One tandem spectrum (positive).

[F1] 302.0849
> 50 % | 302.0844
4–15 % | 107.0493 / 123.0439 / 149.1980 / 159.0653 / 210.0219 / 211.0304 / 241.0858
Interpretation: C16H16NO3S+ fits the precursor and fragments; [M+H]+ of C16H15NO3S. Structure not assigned. RT = 2.9 min.
Assigned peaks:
  m/z 107.0493 C7H7O+
  m/z 123.0439 C7H7O2+
  m/z 210.0219 C9H8NO3S+ (loss of C7H8)
  m/z 211.0304 C9H9NO3S+•
  m/z 241.0858 C15H13O3+ (loss of CH3NS)
  m/z 302.0844 C16H16NO3S+ (precursor)

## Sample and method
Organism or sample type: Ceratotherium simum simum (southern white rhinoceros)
MS platform: Q Exactive
Run details: method: C18 reverse phase, positive ESI, Q Exactive; sex: female; health: healthy; setting: zoo; material: feces; latitude and longitude as deposited: 32.88 N, 117.23 W; extract: methanol-water (1:1)
Dataset: SD Zoo - Rhino fecal samples 2019
Accession: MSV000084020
